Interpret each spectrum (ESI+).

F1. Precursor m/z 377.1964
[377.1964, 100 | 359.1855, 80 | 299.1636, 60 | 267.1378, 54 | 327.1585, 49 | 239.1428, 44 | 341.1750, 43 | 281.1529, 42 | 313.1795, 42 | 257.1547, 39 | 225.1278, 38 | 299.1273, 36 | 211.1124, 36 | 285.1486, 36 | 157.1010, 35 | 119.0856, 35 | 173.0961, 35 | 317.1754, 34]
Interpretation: The ion is C21H29O6+. Possibly formed in the source. Retention 7.6 min.
Peak formulas, by exact mass: m/z 119.0856 C9H11+; m/z 157.1010 C12H13+; m/z 173.0961 C12H13O+; m/z 211.1124 C15H15O+; m/z 225.1278 C16H17O+; m/z 239.1428 C17H19O+; m/z 257.1547 C17H21O2+; m/z 267.1378 C18H19O2+; m/z 281.1529 C19H21O2+ (C2H8O4 lost); m/z 285.1486 C18H21O3+ (C3H8O3 lost); m/z 299.1273 C18H19O4+ (C3H10O2 lost); m/z 299.1636 C19H23O3+ (C2H6O3 lost); m/z 313.1795 C20H25O3+ (CH2O2 + H2O lost); m/z 317.1754 C19H25O4+ (C2H4O2 lost); m/z 327.1585 C20H23O4+ (CH6O2 lost); m/z 341.1750 C21H25O4+ (2 H2O lost); m/z 359.1855 C21H27O5+ (H2O lost); m/z 377.1964 C21H29O6+ (precursor)

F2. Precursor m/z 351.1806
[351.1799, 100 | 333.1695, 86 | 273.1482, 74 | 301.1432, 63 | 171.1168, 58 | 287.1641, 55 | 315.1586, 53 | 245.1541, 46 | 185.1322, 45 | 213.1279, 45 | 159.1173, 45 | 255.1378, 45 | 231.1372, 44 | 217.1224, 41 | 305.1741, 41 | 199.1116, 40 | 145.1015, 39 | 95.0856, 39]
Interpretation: The ion is C19H27O6+. Retention 7.7 min.
Peak formulas, by exact mass: m/z 95.0856 C7H11+; m/z 145.1015 C11H13+; m/z 159.1173 C12H15+; m/z 171.1168 C13H15+; m/z 185.1322 C14H17+; m/z 199.1116 C14H15O+; m/z 213.1279 C15H17O+; m/z 217.1224 C14H17O2+; m/z 231.1372 C15H19O2+; m/z 245.1541 C16H21O2+; m/z 255.1378 C17H19O2+ (C2H8O4 lost); m/z 273.1482 C17H21O3+ (C2H6O3 lost); m/z 287.1641 C18H23O3+ (CH2O2 + H2O lost); m/z 301.1432 C18H21O4+ (CH6O2 lost); m/z 305.1741 C18H25O4+ (CH2O2 lost); m/z 315.1586 C19H23O4+ (2 H2O lost); m/z 333.1695 C19H25O5+ (H2O lost); m/z 351.1799 C19H27O6+ (precursor)

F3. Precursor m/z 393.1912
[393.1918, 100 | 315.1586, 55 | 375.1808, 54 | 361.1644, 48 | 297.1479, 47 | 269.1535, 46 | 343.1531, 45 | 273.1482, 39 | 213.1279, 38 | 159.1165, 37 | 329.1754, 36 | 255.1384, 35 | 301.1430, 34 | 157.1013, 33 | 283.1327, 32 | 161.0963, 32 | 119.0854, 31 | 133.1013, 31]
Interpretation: The ion is C21H29O7+. Retention 7.7 min.
Peak formulas, by exact mass: m/z 119.0854 C9H11+; m/z 133.1013 C10H13+; m/z 157.1013 C12H13+; m/z 159.1165 C12H15+; m/z 161.0963 C11H13O+; m/z 213.1279 C15H17O+; m/z 255.1384 C17H19O2+; m/z 269.1535 C18H21O2+; m/z 273.1482 C17H21O3+; m/z 283.1327 C18H19O3+; m/z 297.1479 C19H21O3+ (C2H8O4 lost); m/z 301.1430 C18H21O4+ (C3H8O3 lost); m/z 315.1586 C19H23O4+ (C2H6O3 lost); m/z 329.1754 C20H25O4+ (CH2O2 + H2O lost); m/z 343.1531 C20H23O5+ (CH6O2 lost); m/z 361.1644 C20H25O6+ (CH4O lost); m/z 375.1808 C21H27O6+ (H2O lost); m/z 393.1918 C21H29O7+ (precursor)

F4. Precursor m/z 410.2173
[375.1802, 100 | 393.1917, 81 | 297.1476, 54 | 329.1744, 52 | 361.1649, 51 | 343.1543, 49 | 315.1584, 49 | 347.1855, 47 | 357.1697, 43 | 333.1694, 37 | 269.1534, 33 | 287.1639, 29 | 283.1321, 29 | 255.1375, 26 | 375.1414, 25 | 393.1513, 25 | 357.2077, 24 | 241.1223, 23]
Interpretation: C21H32NO7+; most likely C21H28O7 as [M+NH4]+. No structure assigned. Retention 7.7 min.
Peak formulas, by exact mass: m/z 269.1534 C18H21O2+; m/z 283.1321 C18H19O3+; m/z 287.1639 C18H23O3+; m/z 297.1476 C19H21O3+; m/z 315.1584 C19H23O4+ (C2H9NO3 lost); m/z 329.1744 C20H25O4+ (CH7NO3 lost); m/z 333.1694 C19H25O5+ (C2H7NO2 lost); m/z 343.1543 C20H23O5+ (CH9NO2 lost); m/z 347.1855 C20H27O5+ (CH5NO2 lost); m/z 357.1697 C21H25O5+ (2 H2O + NH3 lost); m/z 361.1649 C20H25O6+ (CH7NO lost); m/z 375.1802 C21H27O6+ (H2O + NH3 lost); m/z 393.1917 C21H29O7+ (NH3 lost)

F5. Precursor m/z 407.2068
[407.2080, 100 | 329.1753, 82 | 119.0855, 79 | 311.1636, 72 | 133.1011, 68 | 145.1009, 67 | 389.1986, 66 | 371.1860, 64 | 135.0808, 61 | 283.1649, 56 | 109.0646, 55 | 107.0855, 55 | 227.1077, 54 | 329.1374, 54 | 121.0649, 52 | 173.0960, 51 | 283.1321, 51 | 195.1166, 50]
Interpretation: C22H31O7+; most likely C22H30O7 as [M+H]+. No structure assigned. Retention 7.7 min.
Peak formulas, by exact mass: m/z 107.0855 C8H11+; m/z 109.0646 C7H9O+; m/z 119.0855 C9H11+; m/z 121.0649 C8H9O+; m/z 133.1011 C10H13+; m/z 135.0808 C9H11O+; m/z 145.1009 C11H13+; m/z 173.0960 C12H13O+; m/z 195.1166 C15H15+; m/z 227.1077 C15H15O2+; m/z 311.1636 C20H23O3+ (C2H8O4 lost); m/z 329.1374 C19H21O5+ (C3H10O2 lost); m/z 329.1753 C20H25O4+ (C2H6O3 lost); m/z 371.1860 C22H27O5+ (2 H2O lost); m/z 407.2080 C22H31O7+ (precursor)

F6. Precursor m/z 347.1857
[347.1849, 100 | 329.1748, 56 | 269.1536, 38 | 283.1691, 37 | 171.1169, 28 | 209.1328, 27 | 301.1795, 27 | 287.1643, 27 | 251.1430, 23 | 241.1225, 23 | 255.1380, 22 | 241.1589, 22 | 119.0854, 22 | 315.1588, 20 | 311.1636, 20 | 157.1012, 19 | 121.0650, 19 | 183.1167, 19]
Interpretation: The ion is C20H27O5+. Retention 7.7 min.
Peak formulas, by exact mass: m/z 119.0854 C9H11+; m/z 121.0650 C8H9O+; m/z 157.1012 C12H13+; m/z 171.1169 C13H15+; m/z 183.1167 C14H15+; m/z 209.1328 C16H17+; m/z 241.1225 C16H17O2+; m/z 241.1589 C17H21O+; m/z 251.1430 C18H19O+ (C2H8O4 lost); m/z 255.1380 C17H19O2+ (C3H8O3 lost); m/z 269.1536 C18H21O2+ (C2H6O3 lost); m/z 283.1691 C19H23O2+ (CH2O2 + H2O lost); m/z 287.1643 C18H23O3+ (C2H4O2 lost); m/z 301.1795 C19H25O3+ (CH2O2 lost); m/z 311.1636 C20H23O3+ (2 H2O lost); m/z 315.1588 C19H23O4+ (CH4O lost); m/z 329.1748 C20H25O4+ (H2O lost); m/z 347.1849 C20H27O5+ (precursor)

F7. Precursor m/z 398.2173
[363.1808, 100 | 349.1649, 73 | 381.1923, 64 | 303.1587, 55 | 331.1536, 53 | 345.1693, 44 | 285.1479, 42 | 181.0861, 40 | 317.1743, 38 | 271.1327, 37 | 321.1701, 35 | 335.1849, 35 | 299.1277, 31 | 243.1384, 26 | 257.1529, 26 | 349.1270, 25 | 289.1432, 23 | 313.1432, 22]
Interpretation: C20H32NO7+; most likely C20H28O7 as [M+NH4]+. No structure assigned. Retention 7.7 min.
Peak formulas, by exact mass: m/z 181.0861 C10H13O3+; m/z 257.1529 C17H21O2+; m/z 271.1327 C17H19O3+; m/z 285.1479 C18H21O3+; m/z 289.1432 C17H21O4+; m/z 299.1277 C18H19O4+ (C2H13NO3 lost); m/z 303.1587 C18H23O4+ (C2H9NO3 lost); m/z 313.1432 C19H21O4+ (CH11NO3 lost); m/z 317.1743 C19H25O4+ (CH7NO3 lost); m/z 321.1701 C18H25O5+ (C2H7NO2 lost); m/z 331.1536 C19H23O5+ (CH9NO2 lost); m/z 335.1849 C19H27O5+ (CH5NO2 lost); m/z 345.1693 C20H25O5+ (2 H2O + NH3 lost); m/z 349.1649 C19H25O6+ (CH7NO lost); m/z 363.1808 C20H27O6+ (H2O + NH3 lost); m/z 381.1923 C20H29O7+ (NH3 lost)

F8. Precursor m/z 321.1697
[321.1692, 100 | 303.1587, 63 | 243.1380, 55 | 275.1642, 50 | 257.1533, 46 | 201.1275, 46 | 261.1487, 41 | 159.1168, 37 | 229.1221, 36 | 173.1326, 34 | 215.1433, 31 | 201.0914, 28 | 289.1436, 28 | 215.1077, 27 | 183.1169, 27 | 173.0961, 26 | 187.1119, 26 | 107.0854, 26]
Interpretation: The ion is C18H25O5+. Retention 7.7 min.
Peak formulas, by exact mass: m/z 107.0854 C8H11+; m/z 159.1168 C12H15+; m/z 173.0961 C12H13O+; m/z 173.1326 C13H17+; m/z 183.1169 C14H15+; m/z 187.1119 C13H15O+; m/z 201.0914 C13H13O2+; m/z 201.1275 C14H17O+; m/z 215.1077 C14H15O2+; m/z 215.1433 C15H19O+; m/z 229.1221 C15H17O2+ (C3H8O3 lost); m/z 243.1380 C16H19O2+ (C2H6O3 lost); m/z 257.1533 C17H21O2+ (CH2O2 + H2O lost); m/z 261.1487 C16H21O3+ (C2H4O2 lost); m/z 275.1642 C17H23O3+ (CH2O2 lost); m/z 289.1436 C17H21O4+ (CH4O lost); m/z 303.1587 C18H23O4+ (H2O lost); m/z 321.1692 C18H25O5+ (precursor)

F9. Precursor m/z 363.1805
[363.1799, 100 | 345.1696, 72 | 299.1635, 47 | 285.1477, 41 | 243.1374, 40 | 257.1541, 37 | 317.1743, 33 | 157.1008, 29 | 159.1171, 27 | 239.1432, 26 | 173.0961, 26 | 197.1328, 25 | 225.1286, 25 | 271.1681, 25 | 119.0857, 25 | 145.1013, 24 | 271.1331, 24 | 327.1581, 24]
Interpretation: The ion is C20H27O6+. Retention 7.7 min.
Peak formulas, by exact mass: m/z 119.0857 C9H11+; m/z 145.1013 C11H13+; m/z 157.1008 C12H13+; m/z 159.1171 C12H15+; m/z 173.0961 C12H13O+; m/z 197.1328 C15H17+; m/z 239.1432 C17H19O+; m/z 243.1374 C16H19O2+; m/z 257.1541 C17H21O2+; m/z 271.1331 C17H19O3+ (C3H8O3 lost); m/z 285.1477 C18H21O3+ (C2H6O3 lost); m/z 299.1635 C19H23O3+ (CH2O2 + H2O lost); m/z 317.1743 C19H25O4+ (CH2O2 lost); m/z 327.1581 C20H23O4+ (2 H2O lost); m/z 345.1696 C20H25O5+ (H2O lost); m/z 363.1799 C20H27O6+ (precursor)

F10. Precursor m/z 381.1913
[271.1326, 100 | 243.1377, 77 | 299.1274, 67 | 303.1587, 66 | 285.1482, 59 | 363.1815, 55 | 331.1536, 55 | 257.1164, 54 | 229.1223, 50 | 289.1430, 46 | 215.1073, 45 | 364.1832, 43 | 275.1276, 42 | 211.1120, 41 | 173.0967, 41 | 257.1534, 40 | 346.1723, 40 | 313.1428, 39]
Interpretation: The ion is C20H29O7+. Retention 7.7 min.
Peak formulas, by exact mass: m/z 173.0967 C12H13O+; m/z 215.1073 C14H15O2+; m/z 229.1223 C15H17O2+; m/z 243.1377 C16H19O2+; m/z 257.1534 C17H21O2+; m/z 271.1326 C17H19O3+; m/z 275.1276 C16H19O4+; m/z 285.1482 C18H21O3+ (C2H8O4 lost); m/z 289.1430 C17H21O4+ (C3H8O3 lost); m/z 299.1274 C18H19O4+ (C2H10O3 lost); m/z 303.1587 C18H23O4+ (C2H6O3 lost); m/z 313.1428 C19H21O4+ (CH8O3 lost); m/z 331.1536 C19H23O5+ (CH6O2 lost); m/z 363.1815 C20H27O6+ (H2O lost)

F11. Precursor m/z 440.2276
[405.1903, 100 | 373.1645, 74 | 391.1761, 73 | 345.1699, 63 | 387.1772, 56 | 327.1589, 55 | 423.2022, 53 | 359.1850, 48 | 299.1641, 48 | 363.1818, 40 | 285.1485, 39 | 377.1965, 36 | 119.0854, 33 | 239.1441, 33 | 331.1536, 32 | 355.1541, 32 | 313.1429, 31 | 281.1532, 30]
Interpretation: C22H34NO8+; most likely C22H30O8 as [M+NH4]+. No structure assigned. Retention 7.7 min.
Peak formulas, by exact mass: m/z 119.0854 C9H11+; m/z 239.1441 C17H19O+; m/z 281.1532 C19H21O2+; m/z 299.1641 C19H23O3+; m/z 313.1429 C19H21O4+; m/z 327.1589 C20H23O4+; m/z 331.1536 C19H23O5+; m/z 345.1699 C20H25O5+ (C2H9NO3 lost); m/z 355.1541 C21H23O5+ (CH11NO3 lost); m/z 359.1850 C21H27O5+ (CH7NO3 lost); m/z 363.1818 C20H27O6+ (C2H7NO2 lost); m/z 373.1645 C21H25O6+ (CH9NO2 lost); m/z 377.1965 C21H29O6+ (CH5NO2 lost); m/z 391.1761 C21H27O7+ (CH7NO lost); m/z 405.1903 C22H29O7+ (H2O + NH3 lost); m/z 423.2022 C22H31O8+ (NH3 lost)

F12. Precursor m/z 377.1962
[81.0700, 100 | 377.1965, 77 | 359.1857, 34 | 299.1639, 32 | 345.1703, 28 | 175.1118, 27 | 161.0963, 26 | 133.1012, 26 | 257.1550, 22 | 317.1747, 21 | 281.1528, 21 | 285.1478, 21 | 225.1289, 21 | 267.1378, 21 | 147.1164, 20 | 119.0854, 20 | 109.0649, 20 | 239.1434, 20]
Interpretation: The ion is C21H29O6+. Retention 7.8 min.
Peak formulas, by exact mass: m/z 81.0700 C6H9+; m/z 109.0649 C7H9O+; m/z 119.0854 C9H11+; m/z 133.1012 C10H13+; m/z 147.1164 C11H15+; m/z 161.0963 C11H13O+; m/z 175.1118 C12H15O+; m/z 239.1434 C17H19O+; m/z 267.1378 C18H19O2+; m/z 281.1528 C19H21O2+ (C2H8O4 lost); m/z 285.1478 C18H21O3+ (C3H8O3 lost); m/z 299.1639 C19H23O3+ (C2H6O3 lost); m/z 317.1747 C19H25O4+ (C2H4O2 lost); m/z 345.1703 C20H25O5+ (CH4O lost); m/z 359.1857 C21H27O5+ (H2O lost); m/z 377.1965 C21H29O6+ (precursor)

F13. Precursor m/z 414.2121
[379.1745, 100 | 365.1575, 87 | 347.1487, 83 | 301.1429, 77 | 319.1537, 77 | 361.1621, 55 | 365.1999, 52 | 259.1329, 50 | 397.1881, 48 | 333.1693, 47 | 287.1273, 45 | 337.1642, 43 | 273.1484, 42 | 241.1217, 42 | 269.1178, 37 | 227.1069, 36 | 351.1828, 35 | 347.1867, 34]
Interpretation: C20H32NO8+; most likely C20H28O8 as [M+NH4]+. No structure assigned. Retention 7.8 min.
Peak formulas, by exact mass: m/z 227.1069 C15H15O2+; m/z 269.1178 C17H17O3+; m/z 273.1484 C17H21O3+; m/z 287.1273 C17H19O4+; m/z 301.1429 C18H21O4+; m/z 319.1537 C18H23O5+ (C2H9NO3 lost); m/z 333.1693 C19H25O5+ (CH7NO3 lost); m/z 337.1642 C18H25O6+ (C2H7NO2 lost); m/z 347.1487 C19H23O6+ (CH9NO2 lost); m/z 379.1745 C20H27O7+ (H2O + NH3 lost)

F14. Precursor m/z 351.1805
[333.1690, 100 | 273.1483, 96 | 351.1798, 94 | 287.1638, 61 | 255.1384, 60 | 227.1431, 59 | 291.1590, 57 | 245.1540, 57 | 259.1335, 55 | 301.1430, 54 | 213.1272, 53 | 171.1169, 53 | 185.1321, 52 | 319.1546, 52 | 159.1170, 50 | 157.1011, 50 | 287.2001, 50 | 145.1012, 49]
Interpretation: The ion is C19H27O6+. Retention 7.8 min.
Peak formulas, by exact mass: m/z 145.1012 C11H13+; m/z 157.1011 C12H13+; m/z 159.1170 C12H15+; m/z 171.1169 C13H15+; m/z 185.1321 C14H17+; m/z 213.1272 C15H17O+; m/z 227.1431 C16H19O+; m/z 245.1540 C16H21O2+; m/z 255.1384 C17H19O2+ (C2H8O4 lost); m/z 259.1335 C16H19O3+ (C3H8O3 lost); m/z 273.1483 C17H21O3+ (C2H6O3 lost); m/z 287.1638 C18H23O3+ (CH2O2 + H2O lost); m/z 291.1590 C17H23O4+ (C2H4O2 lost); m/z 301.1430 C18H21O4+ (CH6O2 lost); m/z 319.1546 C18H23O5+ (CH4O lost); m/z 333.1690 C19H25O5+ (H2O lost); m/z 351.1798 C19H27O6+ (precursor)

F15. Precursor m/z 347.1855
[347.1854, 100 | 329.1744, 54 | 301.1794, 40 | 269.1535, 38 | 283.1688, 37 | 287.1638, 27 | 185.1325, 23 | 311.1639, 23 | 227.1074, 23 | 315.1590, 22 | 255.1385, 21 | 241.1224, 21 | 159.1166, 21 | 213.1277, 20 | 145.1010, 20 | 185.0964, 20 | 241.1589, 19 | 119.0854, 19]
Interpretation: The ion is C20H27O5+. Retention 7.8 min.
Peak formulas, by exact mass: m/z 119.0854 C9H11+; m/z 145.1010 C11H13+; m/z 159.1166 C12H15+; m/z 185.0964 C13H13O+; m/z 185.1325 C14H17+; m/z 213.1277 C15H17O+; m/z 227.1074 C15H15O2+; m/z 241.1224 C16H17O2+; m/z 241.1589 C17H21O+; m/z 255.1385 C17H19O2+ (C3H8O3 lost); m/z 269.1535 C18H21O2+ (C2H6O3 lost); m/z 283.1688 C19H23O2+ (CH2O2 + H2O lost); m/z 287.1638 C18H23O3+ (C2H4O2 lost); m/z 301.1794 C19H25O3+ (CH2O2 lost); m/z 311.1639 C20H23O3+ (2 H2O lost); m/z 315.1590 C19H23O4+ (CH4O lost); m/z 329.1744 C20H25O4+ (H2O lost); m/z 347.1854 C20H27O5+ (precursor)

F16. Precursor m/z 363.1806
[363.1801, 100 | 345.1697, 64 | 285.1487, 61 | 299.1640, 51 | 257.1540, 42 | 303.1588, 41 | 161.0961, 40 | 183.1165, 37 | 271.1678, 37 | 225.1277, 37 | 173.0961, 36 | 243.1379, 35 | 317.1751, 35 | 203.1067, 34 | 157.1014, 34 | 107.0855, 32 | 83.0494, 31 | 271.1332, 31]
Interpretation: The ion is C20H27O6+. Retention 7.8 min.
Peak formulas, by exact mass: m/z 83.0494 C5H7O+; m/z 107.0855 C8H11+; m/z 157.1014 C12H13+; m/z 161.0961 C11H13O+; m/z 173.0961 C12H13O+; m/z 183.1165 C14H15+; m/z 203.1067 C13H15O2+; m/z 225.1277 C16H17O+; m/z 243.1379 C16H19O2+; m/z 257.1540 C17H21O2+; m/z 271.1332 C17H19O3+ (C3H8O3 lost); m/z 285.1487 C18H21O3+ (C2H6O3 lost); m/z 299.1640 C19H23O3+ (CH2O2 + H2O lost); m/z 303.1588 C18H23O4+ (C2H4O2 lost); m/z 317.1751 C19H25O4+ (CH2O2 lost); m/z 345.1697 C20H25O5+ (H2O lost); m/z 363.1801 C20H27O6+ (precursor)

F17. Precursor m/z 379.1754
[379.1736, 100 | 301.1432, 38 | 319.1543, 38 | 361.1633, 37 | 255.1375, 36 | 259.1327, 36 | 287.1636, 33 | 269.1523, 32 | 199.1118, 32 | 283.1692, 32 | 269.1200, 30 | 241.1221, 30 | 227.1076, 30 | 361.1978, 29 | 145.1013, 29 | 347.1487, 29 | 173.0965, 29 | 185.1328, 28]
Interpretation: The ion is C20H27O7+. Retention 7.9 min.
Peak formulas, by exact mass: m/z 145.1013 C11H13+; m/z 173.0965 C12H13O+; m/z 185.1328 C14H17+; m/z 199.1118 C14H15O+; m/z 227.1076 C15H15O2+; m/z 241.1221 C16H17O2+; m/z 255.1375 C17H19O2+; m/z 259.1327 C16H19O3+; m/z 283.1692 C19H23O2+ (CH4O5 lost); m/z 287.1636 C18H23O3+ (C2H4O4 lost); m/z 301.1432 C18H21O4+ (C2H6O3 lost); m/z 319.1543 C18H23O5+ (C2H4O2 lost); m/z 347.1487 C19H23O6+ (CH4O lost); m/z 361.1633 C20H25O6+ (H2O lost); m/z 379.1736 C20H27O7+ (precursor)

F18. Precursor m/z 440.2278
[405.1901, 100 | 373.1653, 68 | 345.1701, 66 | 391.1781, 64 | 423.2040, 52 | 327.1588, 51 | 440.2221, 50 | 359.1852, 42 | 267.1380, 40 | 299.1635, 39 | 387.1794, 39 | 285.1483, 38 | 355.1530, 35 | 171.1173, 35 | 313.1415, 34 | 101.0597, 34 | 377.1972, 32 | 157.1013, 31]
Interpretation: C22H34NO8+; most likely C22H30O8 as [M+NH4]+. No structure assigned. Retention 7.9 min.
Peak formulas, by exact mass: m/z 101.0597 C5H9O2+; m/z 157.1013 C12H13+; m/z 171.1173 C13H15+; m/z 299.1635 C19H23O3+; m/z 327.1588 C20H23O4+; m/z 345.1701 C20H25O5+ (C2H9NO3 lost); m/z 355.1530 C21H23O5+ (CH11NO3 lost); m/z 359.1852 C21H27O5+ (CH7NO3 lost); m/z 373.1653 C21H25O6+ (CH9NO2 lost); m/z 377.1972 C21H29O6+ (CH5NO2 lost); m/z 387.1794 C22H27O6+ (2 H2O + NH3 lost); m/z 405.1901 C22H29O7+ (H2O + NH3 lost)

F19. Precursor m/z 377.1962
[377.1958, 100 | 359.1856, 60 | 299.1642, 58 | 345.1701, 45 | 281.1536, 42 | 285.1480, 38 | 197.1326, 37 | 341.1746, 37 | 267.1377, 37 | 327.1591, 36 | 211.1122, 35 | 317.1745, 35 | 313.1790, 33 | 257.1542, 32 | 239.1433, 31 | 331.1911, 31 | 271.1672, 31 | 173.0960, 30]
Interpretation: The ion is C21H29O6+. Likely class: Prenol lipids. Retention 7.9 min.
Peak formulas, by exact mass: m/z 173.0960 C12H13O+; m/z 197.1326 C15H17+; m/z 211.1122 C15H15O+; m/z 239.1433 C17H19O+; m/z 257.1542 C17H21O2+; m/z 267.1377 C18H19O2+; m/z 281.1536 C19H21O2+ (C2H8O4 lost); m/z 285.1480 C18H21O3+ (C3H8O3 lost); m/z 299.1642 C19H23O3+ (C2H6O3 lost); m/z 313.1790 C20H25O3+ (CH2O2 + H2O lost); m/z 317.1745 C19H25O4+ (C2H4O2 lost); m/z 327.1591 C20H23O4+ (CH6O2 lost); m/z 331.1911 C20H27O4+ (CH2O2 lost); m/z 341.1746 C21H25O4+ (2 H2O lost); m/z 345.1701 C20H25O5+ (CH4O lost); m/z 359.1856 C21H27O5+ (H2O lost); m/z 377.1958 C21H29O6+ (precursor)

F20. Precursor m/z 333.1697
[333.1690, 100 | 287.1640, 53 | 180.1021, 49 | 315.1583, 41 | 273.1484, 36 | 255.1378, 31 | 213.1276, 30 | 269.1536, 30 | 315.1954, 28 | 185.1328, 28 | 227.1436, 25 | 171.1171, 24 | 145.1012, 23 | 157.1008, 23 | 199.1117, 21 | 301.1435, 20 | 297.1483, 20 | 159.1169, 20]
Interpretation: The ion is C19H25O5+. Retention 7.9 min.
Peak formulas, by exact mass: m/z 145.1012 C11H13+; m/z 157.1008 C12H13+; m/z 159.1169 C12H15+; m/z 171.1171 C13H15+; m/z 185.1328 C14H17+; m/z 199.1117 C14H15O+; m/z 213.1276 C15H17O+; m/z 227.1436 C16H19O+; m/z 255.1378 C17H19O2+ (C2H6O3 lost); m/z 269.1536 C18H21O2+ (CH2O2 + H2O lost); m/z 273.1484 C17H21O3+ (C2H4O2 lost); m/z 287.1640 C18H23O3+ (CH2O2 lost); m/z 297.1483 C19H21O3+ (2 H2O lost); m/z 301.1435 C18H21O4+ (CH4O lost); m/z 315.1583 C19H23O4+ (H2O lost); m/z 333.1690 C19H25O5+ (precursor)

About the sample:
Source given for the study: environmental samples
Acquired on: Q Exactive
Sample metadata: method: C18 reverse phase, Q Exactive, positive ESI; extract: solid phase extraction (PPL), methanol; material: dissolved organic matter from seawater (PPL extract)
Title: Lab ETNP 2017 and 2018
